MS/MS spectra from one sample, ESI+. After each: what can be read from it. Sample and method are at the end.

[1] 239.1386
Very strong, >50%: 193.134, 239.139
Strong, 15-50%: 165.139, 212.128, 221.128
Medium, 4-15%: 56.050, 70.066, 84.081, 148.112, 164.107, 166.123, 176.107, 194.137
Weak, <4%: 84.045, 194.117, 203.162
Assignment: Ion formula C12H19N2O3+; adduct and structure open. (p = 0.98). tR 11.4 min. CE 35.
Peaks: m/z 56.050 C3H6N+; m/z 70.066 C4H8N+; m/z 84.081 C5H10N+; m/z 148.112 C10H14N+ (C2H5NO3 lost); m/z 164.107 C10H14NO+ (C2H5NO2 lost); m/z 165.139 C10H17N2+ (C2H2O3 lost); m/z 166.123 C10H16NO+ (C2H3NO2 lost); m/z 176.107 C11H14NO+ (CH5NO2 lost); m/z 193.134 C11H17N2O+ (CH2O2 lost); m/z 212.128 C11H18NO3+ (HCN lost); m/z 221.128 C12H17N2O2+ (H2O lost); m/z 239.139 precursor
Chance of each structure for C12H18N2O3 [M+H]+: O=C(O)C1C2CNCC(C2)C2CCCC(=O)N21, p=0.04; 2-amino-6-(2-formyl-5-methylpyrrol-1-yl)hexanoic acid, Cc1ccc(C=O)n1CCCCC(N)C(=O)O (in silico), p=0.04; O=C(O)C1CC2(CN1)CC1(CCCC1)NC2=O, p=0.03; not listed, p=0.89

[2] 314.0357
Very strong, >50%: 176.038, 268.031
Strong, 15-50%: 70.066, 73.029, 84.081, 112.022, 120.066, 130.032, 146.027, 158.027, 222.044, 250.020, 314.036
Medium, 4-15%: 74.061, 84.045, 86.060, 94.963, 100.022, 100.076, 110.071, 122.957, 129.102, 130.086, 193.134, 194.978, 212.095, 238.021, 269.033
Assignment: C9H16NO7S2+; most likely C9H15NO7S2 as [M+H]+. No structure assigned. Class: Carboxylic acids and derivatives. (p = 0.94). tR 11.4 min. CE 35.
Peaks: m/z 70.066 C4H8N+; m/z 73.029 C3H5O2+; m/z 74.061 C3H8NO+; m/z 84.045 C4H6NO+; m/z 84.081 C5H10N+; m/z 86.060 C4H8NO+; m/z 94.963 CH3OS2+; m/z 100.022 C4H6NS+; m/z 100.076 C5H10NO+; m/z 112.022 C5H6NS+; m/z 120.066 C4H10NO3+; m/z 122.957 C2H3O2S2+; m/z 130.032 C5H8NOS+; m/z 130.086 C6H12NO2+; m/z 146.027 C5H8NO2S+; m/z 158.027 C6H8NO2S+; m/z 176.038 C6H10NO3S+; m/z 194.978 C5H7O4S2+; m/z 222.044 C7H12NO5S+ (C2H4O2S lost); m/z 238.021 C7H12NO4S2+ (C2H4O3 lost); m/z 250.020 C8H12NO4S2+ (CH2O2 + H2O lost); m/z 268.031 C8H14NO5S2+ (CH2O2 lost); m/z 314.036 precursor
Chance of each structure for C9H15NO7S2 [M+H]+: CC(O)C(NC(CSSCC(=O)O)C(=O)O)C(=O)O (in silico), p=0.09; O=C(O)CSSCC(NC(CCO)C(=O)O)C(=O)O (in silico), p=0.05; not listed, p=0.86

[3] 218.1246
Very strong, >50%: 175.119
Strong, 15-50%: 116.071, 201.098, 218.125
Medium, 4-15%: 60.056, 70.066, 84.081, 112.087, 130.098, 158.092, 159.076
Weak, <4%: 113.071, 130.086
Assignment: C7H16N5O3+; most likely C7H15N5O3 as [M+H]+. No structure assigned. Class: Carboxylic acids and derivatives. (p = 0.99). tR 11.4 min. CE 35.
Peaks: m/z 70.066 C4H8N+; m/z 84.081 C5H10N+; m/z 112.087 C5H10N3+; m/z 116.071 C5H10NO2+; m/z 130.098 C5H12N3O+ (C2H4N2O2 lost); m/z 158.092 C6H12N3O2+ (CH4N2O lost); m/z 159.076 C6H11N2O3+ (CH5N3 lost); m/z 175.119 C6H15N4O2+ (HNCO lost); m/z 201.098 C7H13N4O3+ (NH3 lost); m/z 218.125 precursor
Chance of each structure for C7H15N5O3 [M+H]+: NC(=O)NC(CCCN=C(N)N)C(=O)O, p=0.49; not listed, p=0.51

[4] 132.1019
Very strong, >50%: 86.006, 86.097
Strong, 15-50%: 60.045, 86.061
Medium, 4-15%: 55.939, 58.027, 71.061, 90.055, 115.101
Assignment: C6H14NO2+; most likely C6H13NO2 as [M+H]+. No structure assigned. (p = 1.00). tR 11.4 min. CE 35.
Peaks: m/z 60.045 C2H6NO+ (C4H8O lost); m/z 86.061 C4H8NO+ (C2H6O lost); m/z 86.097 C5H12N+ (CH2O2 lost); m/z 90.055 C3H8NO2+ (C3H6 lost)
Chance of each structure for C6H13NO2 [M+H]+: Leucine, CC(C)CC(N)C(=O)O, p=0.11; 2-(propylamino)propanoic acid, CCCNC(C)C(=O)O, p=0.04; Isoleucine, CCC(C)C(N)C(=O)O, p=0.04; not listed, p=0.81

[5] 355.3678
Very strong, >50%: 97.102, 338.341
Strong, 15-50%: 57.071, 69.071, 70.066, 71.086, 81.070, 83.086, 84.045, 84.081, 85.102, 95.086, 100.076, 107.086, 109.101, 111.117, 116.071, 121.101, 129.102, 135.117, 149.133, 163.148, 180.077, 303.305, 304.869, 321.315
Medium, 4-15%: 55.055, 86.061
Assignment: Ion formula C22H47N2O+; adduct and structure open. (p = 0.93). tR 11.5 min. CE 35.
Peaks: m/z 55.055 C4H7+; m/z 57.071 C4H9+; m/z 69.071 C5H9+; m/z 70.066 C4H8N+; m/z 71.086 C5H11+; m/z 81.070 C6H9+; m/z 83.086 C6H11+; m/z 84.045 C4H6NO+; m/z 84.081 C5H10N+; m/z 85.102 C6H13+; m/z 86.061 C4H8NO+; m/z 95.086 C7H11+; m/z 97.102 C7H13+; m/z 100.076 C5H10NO+; m/z 107.086 C8H11+; m/z 109.101 C8H13+; m/z 111.117 C8H15+; m/z 121.101 C9H13+; m/z 129.102 C6H13N2O+; m/z 135.117 C10H15+; m/z 149.133 C11H17+; m/z 163.148 C12H19+; m/z 338.341 C22H44NO+ (NH3 lost)

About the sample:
Organism: Bacteroides fragilis
Instrument: Thermo Q-Exactive HF
Method: HILIC-HRMS
Time: 24 h
Treatment: 13C-labelled inulin tracer
Material: microbial cells
Strain: ATCC 25285
Sample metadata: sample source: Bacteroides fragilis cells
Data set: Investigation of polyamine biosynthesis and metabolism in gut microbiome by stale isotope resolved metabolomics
